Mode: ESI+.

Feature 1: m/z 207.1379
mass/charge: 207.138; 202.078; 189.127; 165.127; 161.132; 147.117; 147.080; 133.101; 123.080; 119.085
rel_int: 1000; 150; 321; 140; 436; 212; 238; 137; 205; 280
ion: C13H19O2+ (precursor); -; C13H17O+ loss of H2O; C11H17O+ loss of C2H2O; C12H17+ loss of CH2O2; C11H15+ loss of C2H4O2; C10H11O+ loss of C3H8O; C10H13+ loss of C3H6O2; -; C9H11+ loss of C4H8O2
Interpretation: Ion formula C13H19O2+; adduct and structure open. Possibly formed in the source. Retention time: 410 s.

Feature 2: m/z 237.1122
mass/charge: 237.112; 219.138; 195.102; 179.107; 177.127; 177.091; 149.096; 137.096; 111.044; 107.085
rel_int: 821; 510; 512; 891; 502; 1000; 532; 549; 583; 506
ion: C13H17O4+ (precursor); -; C11H15O3+ loss of C2H2O; C11H15O2+ loss of C2H2O2; -; C11H13O2+ loss of C2H4O2; C10H13O+ loss of C3H4O3; C9H13O+; C6H7O2+; C8H11+
Interpretation: Ion formula C13H17O4+; adduct and structure open. Retention time: 411 s.

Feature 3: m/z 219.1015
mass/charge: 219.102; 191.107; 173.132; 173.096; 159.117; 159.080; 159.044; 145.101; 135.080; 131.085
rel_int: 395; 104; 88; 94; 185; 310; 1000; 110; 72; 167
ion: C13H15O3+ (precursor); C12H15O2+ loss of CO; -; C12H13O+ loss of CH2O2; -; C11H11O+ loss of C2H4O2; C10H7O2+ loss of C3H8O; C11H13+ loss of C2H2O3; C9H11O+ loss of C4H4O2; C10H11+ loss of C3H4O3
Interpretation: Ion formula C13H15O3+; adduct and structure open. Retention time: 412 s.

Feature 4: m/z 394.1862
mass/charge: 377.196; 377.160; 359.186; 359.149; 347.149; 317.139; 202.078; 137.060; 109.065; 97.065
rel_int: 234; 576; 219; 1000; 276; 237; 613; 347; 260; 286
ion: -; C20H25O7+ loss of NH3; -; C20H23O6+ loss of H2O + NH3; C19H23O6+ loss of CH5NO; C18H21O5+ loss of C2H7NO2; -; C8H9O2+; C7H9O+; C6H9O+
Interpretation: Likely formula C20H24O7 ([M+NH4]+, ion C20H28NO7+). Retention time: 412 s.

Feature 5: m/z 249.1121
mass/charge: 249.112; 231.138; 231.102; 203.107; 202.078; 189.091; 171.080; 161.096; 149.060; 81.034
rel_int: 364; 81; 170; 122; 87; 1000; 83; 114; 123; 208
ion: C14H17O4+ (precursor); -; C14H15O3+ loss of H2O; C13H15O2+ loss of CH2O2; -; C12H13O2+ loss of C2H4O2; C12H11O+ loss of C2H6O3; C11H13O+ loss of C3H4O3; C9H9O2+; C5H5O+
Interpretation: Ion formula C14H17O4+; adduct and structure open. Retention time: 412 s.

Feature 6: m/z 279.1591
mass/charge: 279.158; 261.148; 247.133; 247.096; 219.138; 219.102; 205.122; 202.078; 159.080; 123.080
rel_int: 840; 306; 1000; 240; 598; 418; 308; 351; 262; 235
ion: C16H23O4+ (precursor); C16H21O3+ loss of H2O; C15H19O3+ loss of CH4O; -; C14H19O2+ loss of C2H4O2; C13H15O3+ loss of C3H8O; C13H17O2+ loss of C3H6O2; -; C11H11O+; -
Interpretation: Ion formula C16H23O4+; adduct and structure open. Retention time: 412 s.

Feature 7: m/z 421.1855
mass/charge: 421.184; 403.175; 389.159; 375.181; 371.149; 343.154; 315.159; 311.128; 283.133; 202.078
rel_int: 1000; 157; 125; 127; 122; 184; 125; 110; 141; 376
ion: C22H29O8+ (precursor); C22H27O7+ loss of H2O; C21H25O7+ loss of CH4O; C21H27O6+ loss of CH2O2; C21H23O6+ loss of CH6O2; C20H23O5+ loss of C2H6O3; C19H23O4+; C19H19O4+; C18H19O3+; -
Interpretation: Likely formula C22H28O8 ([M+H]+, ion C22H29O8+). Retention time: 414 s.

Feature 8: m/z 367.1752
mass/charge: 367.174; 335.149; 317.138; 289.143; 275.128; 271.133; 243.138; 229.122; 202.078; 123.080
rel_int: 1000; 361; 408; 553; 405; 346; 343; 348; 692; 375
ion: C19H27O7+ (precursor); C18H23O6+ loss of CH4O; C18H21O5+ loss of CH6O2; C17H21O4+ loss of C2H6O3; C16H19O4+ loss of C3H8O3; C17H19O3+ loss of C2H8O4; C16H19O2+; C15H17O2+; -; -
Interpretation: Likely formula C19H26O7 ([M+H]+, ion C19H27O7+). Retention time: 414 s.

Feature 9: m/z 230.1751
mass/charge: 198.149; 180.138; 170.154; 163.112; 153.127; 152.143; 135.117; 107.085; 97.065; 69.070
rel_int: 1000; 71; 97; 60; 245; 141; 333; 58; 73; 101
ion: C11H20NO2+ loss of CH4O; C11H18NO+ loss of CH6O2; C10H20NO+ loss of C2H4O2; C11H15O+ loss of CH9NO2; C10H17O+ loss of C2H7NO2; C10H18N+ loss of C2H6O3; C10H15+ loss of C2H9NO3; C8H11+; C6H9O+; C5H9+
Interpretation: Likely formula C12H23NO3 ([M+H]+, ion C12H24NO3+). Class: Fatty Acyls. Retention time: 415 s.

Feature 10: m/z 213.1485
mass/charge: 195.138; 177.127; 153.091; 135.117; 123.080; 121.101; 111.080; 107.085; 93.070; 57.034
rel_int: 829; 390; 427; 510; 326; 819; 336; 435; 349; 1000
ion: C12H19O2+ loss of H2O; C12H17O+ loss of 2 H2O; C9H13O2+ loss of C3H8O; C10H15+ loss of C2H6O3; -; -; C7H11O+; C8H11+; C7H9+; C3H5O+
Interpretation: Likely formula C12H20O3 ([M+H]+, ion C12H21O3+). Retention time: 415 s.

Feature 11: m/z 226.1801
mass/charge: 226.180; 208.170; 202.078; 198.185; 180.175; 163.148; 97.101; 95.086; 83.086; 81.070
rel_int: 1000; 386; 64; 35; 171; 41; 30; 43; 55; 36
ion: C13H24NO2+ (precursor); C13H22NO+ loss of H2O; -; C12H24NO+ loss of CO; C12H22N+ loss of CH2O2; C12H19+ loss of CH5NO2; C7H13+; C7H11+; C6H11+; C6H9+
Interpretation: Ion formula C13H24NO2+; adduct and structure open. Retention time: 417 s.

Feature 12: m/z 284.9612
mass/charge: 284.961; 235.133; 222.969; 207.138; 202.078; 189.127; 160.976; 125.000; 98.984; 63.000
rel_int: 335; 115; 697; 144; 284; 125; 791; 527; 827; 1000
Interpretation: Formula C6H12Cl3O4P, ion [M+H]+. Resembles Tris(2-chloroethyl) phosphate (O=P(OCCCl)(OCCCl)OCCCl) but not peak for peak; possibly an isomer. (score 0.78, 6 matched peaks). Retention time: 418 s.

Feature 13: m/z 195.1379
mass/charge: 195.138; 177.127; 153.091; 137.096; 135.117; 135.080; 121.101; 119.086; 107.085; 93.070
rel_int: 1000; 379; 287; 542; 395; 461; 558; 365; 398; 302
ion: C12H19O2+ (precursor); C12H17O+ loss of H2O; C9H13O2+ loss of C3H6; C9H13O+ loss of C3H6O; C10H15+ loss of C2H4O2; C9H11O+ loss of C3H8O; -; C9H11+ loss of C3H8O2; C8H11+ loss of C4H8O2; C7H9+
Interpretation: Ion formula C12H19O2+; adduct and structure open. Retention time: 419 s.

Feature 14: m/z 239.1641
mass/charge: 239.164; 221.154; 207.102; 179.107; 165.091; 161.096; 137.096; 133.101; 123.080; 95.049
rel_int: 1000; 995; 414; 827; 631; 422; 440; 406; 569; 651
ion: C14H23O3+ (precursor); C14H21O2+ loss of H2O; -; C11H15O2+ loss of C3H8O; C10H13O2+ loss of C4H10O; C11H13O+ loss of C3H10O2; C9H13O+; C10H13+; -; C6H7O+
Interpretation: Ion formula C14H23O3+; adduct and structure open. Retention time: 419 s.

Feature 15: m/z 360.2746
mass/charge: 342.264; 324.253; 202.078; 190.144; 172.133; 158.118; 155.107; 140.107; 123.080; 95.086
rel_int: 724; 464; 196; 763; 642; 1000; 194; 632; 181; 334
ion: C19H36NO4+ loss of H2O; C19H34NO3+ loss of 2 H2O; -; C9H20NO3+; C9H18NO2+; C8H16NO2+; C9H15O2+; C8H14NO+; -; C7H11+
Interpretation: Likely formula C19H37NO5 ([M+H]+, ion C19H38NO5+). Retention time: 420 s.

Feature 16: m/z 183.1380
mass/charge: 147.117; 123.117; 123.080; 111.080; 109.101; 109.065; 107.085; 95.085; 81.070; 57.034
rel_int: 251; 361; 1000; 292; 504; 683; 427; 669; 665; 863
ion: C11H15+ loss of 2 H2O; C9H15+ loss of C2H4O2; -; C7H11O+ loss of C4H8O; C8H13+ loss of C3H6O2; C7H9O+ loss of C4H10O; C8H11+ loss of C3H8O2; C7H11+ loss of C4H8O2; C6H9+; C3H5O+
Interpretation: Ion formula C11H19O2+; adduct and structure open. Retention time: 420 s.

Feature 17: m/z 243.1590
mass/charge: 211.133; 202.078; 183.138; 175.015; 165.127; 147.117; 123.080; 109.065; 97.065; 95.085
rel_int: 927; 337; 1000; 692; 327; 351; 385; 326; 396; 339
ion: C12H19O3+ loss of CH4O; -; C11H19O2+ loss of C2H4O2; -; C11H17O+ loss of C2H6O3; C11H15+ loss of C2H8O4; -; C7H9O+; C6H9O+; C7H11+
Interpretation: Likely formula C13H22O4 ([M+H]+, ion C13H23O4+). Retention time: 421 s.

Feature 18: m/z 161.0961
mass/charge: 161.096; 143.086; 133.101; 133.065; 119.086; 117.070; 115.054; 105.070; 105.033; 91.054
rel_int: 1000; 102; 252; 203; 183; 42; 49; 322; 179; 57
ion: C11H13O+ (precursor); C11H11+ loss of H2O; C10H13+ loss of CO; C9H9O+ loss of C2H4; C9H11+ loss of C2H2O; C9H9+ loss of C2H4O; C9H7+ loss of C2H6O; C8H9+ loss of C3H4O; C7H5O+ loss of C4H8; C7H7+ loss of C4H6O
Interpretation: Ion formula C11H13O+; adduct and structure open. Retention time: 422 s.

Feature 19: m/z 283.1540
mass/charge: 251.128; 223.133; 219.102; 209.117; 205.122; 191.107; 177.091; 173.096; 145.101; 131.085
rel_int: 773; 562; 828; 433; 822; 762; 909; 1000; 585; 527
ion: C14H19O4+ loss of CH4O; C13H19O3+ loss of C2H4O2; C13H15O3+ loss of C2H8O2; C12H17O3+ loss of C3H6O2; C13H17O2+ loss of C2H6O3; C12H15O2+ loss of C3H8O3; C11H13O2+; C12H13O+; C11H13+; C10H11+
Interpretation: Likely formula C15H22O5 ([M+H]+, ion C15H23O5+). Retention time: 422 s.

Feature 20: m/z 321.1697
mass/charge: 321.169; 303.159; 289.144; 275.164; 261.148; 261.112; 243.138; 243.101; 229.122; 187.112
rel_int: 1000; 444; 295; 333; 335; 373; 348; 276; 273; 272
ion: C18H25O5+ (precursor); C18H23O4+ loss of H2O; C17H21O4+ loss of CH4O; C17H23O3+ loss of CH2O2; C16H21O3+ loss of C2H4O2; C15H17O4+ loss of C3H8O; C16H19O2+ loss of C2H6O3; C15H15O3+ loss of C3H10O2; C15H17O2+ loss of C3H8O3; C13H15O+
Interpretation: Likely formula C18H24O5 ([M+H]+, ion C18H25O5+). Retention time: 423 s.

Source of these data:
Source given for the study: environmental samples
Preparation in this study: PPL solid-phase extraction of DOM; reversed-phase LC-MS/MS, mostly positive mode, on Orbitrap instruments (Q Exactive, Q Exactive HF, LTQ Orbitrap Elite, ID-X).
Extract: PPL solid-phase extraction
Material: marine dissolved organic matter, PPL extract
Method: laboratory 19
Title: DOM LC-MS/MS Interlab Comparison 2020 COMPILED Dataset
